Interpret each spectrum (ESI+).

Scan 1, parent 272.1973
128.1071	999	C7H14NO+
255.1707	936	C13H23N2O3+ (NH3 lost)
83.0858	385	C6H11+
227.1758	201	C12H23N2O2+ (CH3NO lost)
272.1968	200	C13H26N3O3+ precursor
145.1337	166	C7H17N2O+
100.1122	80	C6H14N+
128.0708	70	C6H10NO2+
100.0758	52	C5H10NO+
111.0442	36
237.1602	36
209.1651	28
208.0968	23
210.1492	22
244.2018	21
ID: Composition C13H26N3O3+; not identified further. Class: Carboxylic acids and derivatives. It comes off at 3.1 min.

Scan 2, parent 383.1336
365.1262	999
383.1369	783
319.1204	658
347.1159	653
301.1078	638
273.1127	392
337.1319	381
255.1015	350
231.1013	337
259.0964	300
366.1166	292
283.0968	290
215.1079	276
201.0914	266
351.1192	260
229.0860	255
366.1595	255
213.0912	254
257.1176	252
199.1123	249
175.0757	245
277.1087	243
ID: Unknown. It comes off at 3.3 min.

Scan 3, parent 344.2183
182.1177	999	C10H16NO2+
327.1918	556	C16H27N2O5+ (NH3 lost)
309.1811	417	C16H25N2O4+ (H2O + NH3 lost)
100.0393	393	C4H6NO2+
326.2078	331	C16H28N3O4+ (H2O lost)
210.1491	325	C12H20NO2+
200.1283	240	C10H18NO3+
344.2206	163	C16H30N3O5+ precursor
100.1122	161	C6H14N+
309.0974	135
83.0857	131	C6H11+
199.1443	130	C10H19N2O2+
182.1529	113
128.0705	100	C6H10NO2+
217.1548	99	C10H21N2O3+
263.0911	91
281.1020	85
327.1094	85
89.0598	84	C4H9O2+
309.1339	74
291.0864	71
111.0441	70	C6H7O2+
ID: C16H30N3O5+; most likely C16H29N3O5 as [M+H]+. No structure assigned. It comes off at 3.4 min.

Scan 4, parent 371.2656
210.1488	999	C12H20NO2+
354.2387	361	C18H32N3O4+ (NH3 lost)
337.2122	317
371.2653	260	C18H35N4O4+ precursor
182.1539	228	C11H20NO+
227.1754	223	C12H23N2O2+
244.2019	189	C12H26N3O2+
128.0705	172	C6H10NO2+
100.1120	139	C6H14N+
209.1649	93	C12H21N2O+
336.2281	86	C18H30N3O3+ (H2O + NH3 lost)
111.0440	80	C6H7O2+
228.1594	67	C12H22NO3+
100.0756	52	C5H10NO+
140.0705	51	C7H10NO2+
353.2548	27
ID: Composition C18H35N4O4+; not identified further. It comes off at 3.4 min.

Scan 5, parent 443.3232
443.3230	999	C22H43N4O5+ precursor
343.3071	400	C18H39N4O2+
100.1121	374	C6H14N+
209.1650	149	C12H21N2O+
182.1177	146	C10H16NO2+
425.3127	87	C22H41N4O4+ (H2O lost)
100.0394	61	C4H6NO2+
227.1757	55	C12H23N2O2+
210.1490	54	C12H20NO2+
407.3024	45	C22H39N4O3+ (2 H2O lost)
83.0857	37	C6H11+
309.1808	32
199.1439	31	C10H19N2O2+
327.1922	29	C16H27N2O5+
200.1282	26	C10H18NO3+
181.1336	23	C10H17N2O+
217.1552	21	C10H21N2O3+
117.1389	19	C6H17N2+
226.1920	19	C12H24N3O+
308.1975	17
182.1527	16
139.0860	14
ID: C22H43N4O5+; most likely C22H42N4O5 as [M+H]+. No structure assigned. Class: Fatty Acyls. It comes off at 3.5 min.
Ranked candidates for C22H42N4O5 [M+H]+: 0.15 NCCCCCCNC(=O)CCCCC(=O)NCCCCCCNC(=O)CCC(=O)O (in silico); 0.85 other

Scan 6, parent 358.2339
196.1333	999	C11H18NO2+
323.1965	609	C17H27N2O4+ (H2O + NH3 lost)
100.1122	461	C6H14N+
114.0551	406	C5H8NO2+
210.1490	269	C12H20NO2+
100.0758	224	C5H10NO+
323.1140	207
341.1251	177
341.2070	160	C17H29N2O5+ (NH3 lost)
340.2237	150	C17H30N3O4+ (H2O lost)
209.1648	146	C12H21N2O+
192.1019	140	C11H14NO2+
277.1077	132
295.1185	116
213.1596	116	C11H21N2O2+
182.1543	110	C11H20NO+
305.1024	109
214.1440	102	C11H20NO3+
231.1707	97	C11H23N2O3+
227.1757	92	C12H23N2O2+
128.0707	89	C6H10NO2+
259.0968	86
ID: C17H32N3O5+; most likely C17H31N3O5 as [M+H]+. No structure assigned. It comes off at 3.6 min.

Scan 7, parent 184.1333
156.1384	999	C9H18NO+ (CO lost)
124.0758	302	C7H10NO+ (C3H8O lost)
152.0707	289
184.1330	248	C10H18NO2+ precursor
110.0601	80	C6H8NO+ (C4H10O lost)
138.1277	52	C9H16N+ (CH2O2 lost)
166.0855	51
85.0649	47	C5H9O+ (C5H9NO lost)
138.0910	47	C8H12NO+ (C2H6O lost)
166.1229	46	C10H16NO+ (H2O lost)
142.0864	39
123.0804	30
125.0596	30
100.0757	28
82.0653	21
ID: Composition C10H18NO2+; not identified further. It comes off at 3.6 min.

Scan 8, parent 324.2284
180.1385	999	C11H18NO+
110.0602	701	C6H8NO+
307.2019	559	C17H27N2O3+ (NH3 lost)
197.1650	142	C11H21N2O+
306.1345	90
82.0653	76	C5H8N+
306.0979	67
278.1034	49
307.1284	48
128.0708	45	C6H10NO2+
100.0757	34
112.0760	33
288.1245	33
232.0971	33
278.1400	32
306.1716	31
260.0911	29
127.0753	28
111.0441	26
260.1282	26
138.1275	25
98.0966	25
ID: Composition C17H30N3O3+; not identified further. It comes off at 3.7 min.

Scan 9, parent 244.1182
227.0916	999	C11H15O5+ (NH3 lost)
181.0860	842	C10H13O3+ (CH5NO2 lost)
167.0703	820	C9H11O3+ (C2H7NO2 lost)
244.1154	82	C11H18NO5+ precursor
209.0809	75	C11H13O4+ (H2O + NH3 lost)
184.1335	69
135.0804	61	C9H11O+
209.1175	58
163.0755	55	C10H11O2+ (CH7NO3 lost)
212.0913	51	C10H14NO4+ (CH4O lost)
149.0600	50	C9H9O2+ (C2H9NO3 lost)
191.1066	42
198.1121	38
131.0855	34
93.0701	34
191.0700	33
121.0648	31
226.1069	31
125.0597	31
198.1495	29
226.1445	27
139.0752	27
ID: C11H18NO5+; most likely C11H14O5 as [M+NH4]+. No structure assigned. It comes off at 3.9 min.

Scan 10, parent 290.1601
169.0861	999	C9H13O3+
127.0754	304	C7H11O2+
227.1281	292	C12H19O4+ (CH5NO2 lost)
167.1068	207	C10H15O2+
109.0649	185	C7H9O+
273.1329	181	C13H21O6+ (NH3 lost)
101.0598	175	C5H9O2+
139.1118	162	C9H15O+
111.0441	155	C6H7O2+
255.1228	148	C13H19O5+ (H2O + NH3 lost)
185.1174	127	C10H17O3+
237.1121	107	C13H17O4+ (2 H2O + NH3 lost)
121.1013	96	C9H13+
123.0804	88
209.1168	65	C12H17O3+ (CH7NO3 lost)
223.0965	63	C12H15O4+ (CH9NO2 lost)
157.1225	62	C9H17O2+
227.0938	61
241.1074	57	C12H17O5+ (CH7NO lost)
191.1069	57	C12H15O2+ (CH9NO4 lost)
195.1022	55	C11H15O3+ (C2H9NO3 lost)
219.1018	54	C13H15O3+ (H9NO3 lost)
ID: Composition C13H24NO6+; not identified further. It comes off at 4.0 min.

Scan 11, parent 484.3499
210.1492	999	C12H20NO2+
114.0915	934	C6H12NO+
484.3477	822	C24H46N5O5+ precursor
467.3232	403	C24H43N4O5+ (NH3 lost)
241.1548	329	C12H21N2O3+
431.1297	277
449.1450	207
354.2393	204	C18H32N3O4+
337.2129	202	C18H29N2O4+
128.0708	190	C6H10NO2+
403.1385	189
182.1540	184	C11H20NO+
227.1755	145	C12H23N2O2+
111.0439	138	C6H7O2+
145.1012	131	C11H13+
100.1119	131	C6H14N+
244.2025	127	C12H26N3O2+
340.2594	117	C18H34N3O3+
367.1161	113
209.1653	113	C12H21N2O+
413.1178	110
339.1221	108
ID: C24H46N5O5+; most likely C24H45N5O5 as [M+H]+. No structure assigned. It comes off at 4.0 min.

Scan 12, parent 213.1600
196.1332	999	C11H18NO2+ (NH3 lost)
168.1384	774	C10H18NO+ (CH3NO lost)
128.0706	187	C6H10NO2+ (C5H11N lost)
111.0441	136	C6H7O2+
100.0757	114	C5H10NO+
86.0965	96	C5H12N+
140.0706	70	C7H10NO2+ (C4H11N lost)
112.0757	65	C6H10NO+
213.1596	44	C11H21N2O2+ precursor
178.1227	27
ID: Composition C11H21N2O2+; not identified further. It comes off at 4.0 min.

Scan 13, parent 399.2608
210.1492	999	C12H20NO2+
337.2126	306	C18H29N2O4+ (CH6N2O lost)
182.1541	246	C11H20NO+
354.2392	212	C18H32N3O4+ (CH3NO lost)
382.2327	165	C19H32N3O5+ (NH3 lost)
128.0708	142	C6H10NO2+
100.1122	128	C6H14N+
399.2640	118	C19H35N4O5+ precursor
255.1706	106	C13H23N2O3+
111.0443	101	C6H7O2+
317.1017	96
317.1387	90
289.1073	88
335.1129	85
363.1469	81
228.1594	77	C12H22NO3+
272.1970	72	C13H26N3O3+
364.1454	70
345.1334	69
271.1315	66
227.1749	64	C12H23N2O2+
299.1283	64
ID: C19H35N4O5+; most likely C19H34N4O5 as [M+H]+. No structure assigned. Class: Carboxylic acids and derivatives. It comes off at 4.1 min.

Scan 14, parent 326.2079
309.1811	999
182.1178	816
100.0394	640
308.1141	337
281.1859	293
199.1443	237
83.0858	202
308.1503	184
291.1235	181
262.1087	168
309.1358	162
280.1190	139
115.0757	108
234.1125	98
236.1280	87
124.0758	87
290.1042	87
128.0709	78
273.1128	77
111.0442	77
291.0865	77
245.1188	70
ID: Not annotated. It comes off at 4.1 min.

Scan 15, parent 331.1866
182.1178	999	C10H16NO2+
100.0394	598	C4H6NO2+
281.1501	575	C14H21N2O4+ (CH6O2 lost)
299.1609	351	C14H23N2O5+ (CH4O lost)
313.1770	327	C15H25N2O5+ (H2O lost)
115.0391	190	C5H7O3+
83.0857	186	C6H11+
199.1436	163	C10H19N2O2+
100.1122	142	C6H14N+
200.1285	119	C10H18NO3+
313.2674	90
296.1222	73
109.0650	71	C7H9O+
249.1119	70	C14H17O4+ (CH10N2O2 lost)
88.0394	66	C3H6NO2+
95.0493	64	C6H7O+
231.1708	61	C11H23N2O3+
295.1184	60
314.1312	59
119.0858	56	C9H11+
178.0869	56	C10H12NO2+
123.0805	55
ID: C15H27N2O6+; most likely C15H26N2O6 as [M+H]+. No structure assigned. It comes off at 4.1 min.

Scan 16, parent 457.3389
210.1493	999	C12H20NO2+
457.3365	949	C23H45N4O5+ precursor
212.1183	944	C13H14N3+
440.3120	547	C23H42N3O5+ (NH3 lost)
214.1441	378	C11H20NO3+
196.1336	378	C11H18NO2+
244.2023	350	C12H26N3O2+
86.0965	318	C5H12N+
100.1122	310	C6H14N+
422.3006	274	C23H40N3O4+ (H2O + NH3 lost)
128.0706	216	C6H10NO2+
209.1653	216	C12H21N2O+
182.1539	197	C11H20NO+
330.2754	192	C17H36N3O3+
354.2403	185
111.0443	177	C6H7O2+
168.1387	165	C10H18NO+
337.2124	165
439.3291	140	C23H43N4O4+ (H2O lost)
336.2287	136	C20H32O4+•
215.1070	125	C14H15O2+
83.0495	116	C5H7O+
ID: C23H45N4O5+; most likely C23H44N4O5 as [M+H]+. No structure assigned. It comes off at 4.2 min.

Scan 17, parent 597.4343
210.1493	999	C12H20NO2+
597.4324	465	C30H57N6O6+ precursor
580.4062	334	C30H54N5O6+ (NH3 lost)
209.1656	200	C12H21N2O+
337.2129	179	C18H29N2O4+
227.1759	150	C12H23N2O2+
336.2284	146	C18H30N3O3+
100.1122	134	C6H14N+
354.2392	133	C18H32N3O4+
182.1541	127	C11H20NO+
128.0706	115	C6H10NO2+
244.2019	112	C12H26N3O2+
470.3708	97	C24H48N5O4+
111.0441	85	C6H7O2+
436.3152	74
228.1599	49	C12H22NO3+
319.1686	49	C22H23O2+
140.0702	49	C7H10NO2+
180.9696	49
242.2697	48
226.1925	47	C12H24N3O+
92.0736	46
ID: C30H57N6O6+; most likely C30H56N6O6 as [M+H]+. No structure assigned. Class: Fatty Acyls. It comes off at 4.5 min.
Ranked candidates for C30H56N6O6 [M+H]+: 0.14 NC(=O)CCCCC(=O)NCCCCCCNC(=O)CCCCC(=O)NCCCCCCNC(=O)CCCCC(N)=O (in silico); 0.86 other

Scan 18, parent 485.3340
210.1492	999	C12H20NO2+
114.0915	866	C6H12NO+
485.3347	646	C24H45N4O6+ precursor
337.2130	318	C18H29N2O4+
468.3069	206	C24H42N3O6+ (NH3 lost)
182.1541	204	C11H20NO+
244.2023	196	C12H26N3O2+
354.2392	183	C18H32N3O4+
209.1654	162	C12H21N2O+
358.2707	161	C18H36N3O4+
227.1758	157	C12H23N2O2+
100.1123	149	C6H14N+
467.3238	135	C24H43N4O5+ (H2O lost)
228.1601	129	C12H22NO3+
128.0707	127	C6H10NO2+
355.2234	121	C18H31N2O5+
341.2439	116	C18H33N2O4+
336.2291	96	C18H30N3O3+
111.0443	83	C6H7O2+
242.1393	69	C12H20NO4+
140.0707	50	C7H10NO2+
100.0759	42	C5H10NO+
ID: C24H45N4O6+; most likely C24H44N4O6 as [M+H]+. No structure assigned. Class: Fatty Acyls. It comes off at 4.5 min.

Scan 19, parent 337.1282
337.1269	999	C17H21O7+ precursor
319.1188	440	C17H19O6+ (H2O lost)
273.1131	296	C16H17O4+ (CH2O2 + H2O lost)
319.1562	291
245.1168	271	C15H17O3+ (C2H4O4 lost)
291.1240	266	C16H19O5+ (CH2O2 lost)
301.1442	210
273.1493	201
217.1222	188	C14H17O2+
203.1067	183	C13H15O2+
157.1013	173	C12H13+
301.1084	172	C17H17O5+ (2 H2O lost)
213.1275	164	C15H17O+
231.1014	156	C14H15O3+
255.1382	149
171.1167	147	C13H15+
227.1069	144	C15H15O2+
255.1020	138	C16H15O3+ (CH6O4 lost)
185.0961	135	C13H13O+
189.0910	135	C12H13O2+
159.1172	134	C12H15+
199.1121	129	C14H15O+
ID: Composition C17H21O7+; not identified further. It comes off at 4.6 min.

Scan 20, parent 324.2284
180.1386	999	C11H18NO+
110.0603	656	C6H8NO+
307.2022	547	C17H27N2O3+ (NH3 lost)
324.2253	242	C17H30N3O3+ precursor
197.1651	142	C11H21N2O+
82.0655	86	C5H8N+
306.1360	47
138.1278	33
307.1270	33
128.0709	33
98.0967	29
292.1167	24
289.1078	23
100.0760	23
112.0759	22
289.1444	21
306.2115	20
ID: Composition C17H30N3O3+; not identified further. It comes off at 4.8 min.

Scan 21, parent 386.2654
210.1492	999	C12H20NO2+
369.2390	270	C19H33N2O5+ (NH3 lost)
337.2128	250	C18H29N2O4+ (CH7NO lost)
182.1542	235	C11H20NO+
386.2709	220
242.1756	183	C13H24NO3+
100.1122	171	C6H14N+
259.2021	135	C13H27N2O3+
351.1477	121
228.1600	116	C12H22NO3+
128.0708	112	C6H10NO2+
111.0442	104	C6H7O2+
305.1408	91
227.1758	91	C12H23N2O2+
333.1366	86
354.2392	83	C18H32N3O4+ (CH4O lost)
89.0587	69
369.1594	67
114.0915	64	C6H12NO+
287.1298	63
140.0707	50	C7H10NO2+
209.1649	45	C12H21N2O+
ID: C19H36N3O5+; most likely C19H35N3O5 as [M+H]+. No structure assigned. It comes off at 4.8 min.

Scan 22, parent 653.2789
653.2792	999	C35H43FN2O7P+ precursor
479.1894	199	C27H29FN2O3P+
445.1829	106
635.2668	92	C35H41FN2O6P+ (H2O lost)
421.1856	91
567.2056	53	C30H33FN2O6P+ (C5H10O lost)
433.1845	47
617.2561	42	C35H39FN2O5P+ (2 H2O lost)
375.1810	41
461.1792	31
449.1758	25
599.2466	21	C35H37FN2O4P+ (3 H2O lost)
463.1950	17
335.1456	16	C22H20FO2+
237.1590	15	C13H21N2O2+
509.1972	14
410.7143	12
417.1890	11
491.0452	11
401.4238	9
187.7754	9
436.4138	9
ID: Best formula C35H42FN2O7P as [M+H]+; not identified further. It comes off at 4.8 min.

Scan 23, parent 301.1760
114.0915	999	C6H12NO+
224.1283	524	C12H18NO3+ (C2H7NO2 lost)
256.1546	450	C13H22NO4+ (CH3NO lost)
96.0808	353	C6H10N+
206.1177	332	C12H16NO2+ (C2H9NO3 lost)
129.0910	228	C7H13O2+
228.1596	209	C12H22NO3+ (C2H3NO2 lost)
263.1369	172
178.1226	87	C11H16NO+
97.0648	60	C6H9O+
180.1383	54	C11H18NO+
146.1177	51	C7H16NO2+
128.0705	45	C6H10NO2+
237.1102	35
150.0529	35
111.0439	34
265.1087	31
163.0759	30
219.1026	29
135.0802	28
161.0963	28
123.0803	27
ID: Composition C14H25N2O5+; not identified further. Class: Fatty Acyls. It comes off at 5.0 min.

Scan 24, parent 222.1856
96.0809	999	C6H10N+
222.1855	949	C14H24NO+ precursor
105.0700	631	C8H9+
134.0601	546
93.0700	506	C7H9+
91.0543	425	C7H7+
107.0856	366	C8H11+
145.1013	347	C11H13+ (C3H11NO lost)
133.1013	346	C10H13+ (C4H11NO lost)
119.0857	322	C9H11+
79.0545	276	C6H7+
131.0857	275
81.0701	257	C6H9+
204.1749	206	C14H22N+ (H2O lost)
95.0856	204	C7H11+
204.1017	149
117.0699	117	C9H9+
176.1060	113
150.1279	96	C10H16N+ (C4H8O lost)
110.0966	95	C7H12N+
108.0809	85	C7H10N+
121.1011	81	C9H13+
ID: Composition C14H24NO+; not identified further. It comes off at 5.3 min.

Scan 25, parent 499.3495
210.1491	999	C12H20NO2+
499.3483	702	C25H47N4O6+ precursor
482.3236	407	C25H44N3O6+ (NH3 lost)
114.0915	378	C6H12NO+
256.1550	337	C13H22NO4+
224.1284	334	C12H18NO3+
129.0912	316	C7H13O2+
337.2127	297	C18H29N2O4+
206.1172	253	C12H16NO2+
182.1539	239	C11H20NO+
244.2019	219	C12H26N3O2+
372.2869	218	C19H38N3O4+
100.1122	209	C6H14N+
354.2393	188	C18H32N3O4+
228.1598	183	C12H22NO3+
355.2598	170	C19H35N2O4+
227.1757	159	C12H23N2O2+
96.0809	156	C6H10N+
128.0707	150	C6H10NO2+
209.1656	147	C12H21N2O+
481.3407	108	C25H45N4O5+ (H2O lost)
111.0442	94	C6H7O2+
ID: C25H47N4O6+; most likely C25H46N4O6 as [M+H]+. No structure assigned. It comes off at 5.3 min.

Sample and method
Source given for the study: environmental samples
Acquired on: Q Exactive
Setting: dark incubation experiment
Material: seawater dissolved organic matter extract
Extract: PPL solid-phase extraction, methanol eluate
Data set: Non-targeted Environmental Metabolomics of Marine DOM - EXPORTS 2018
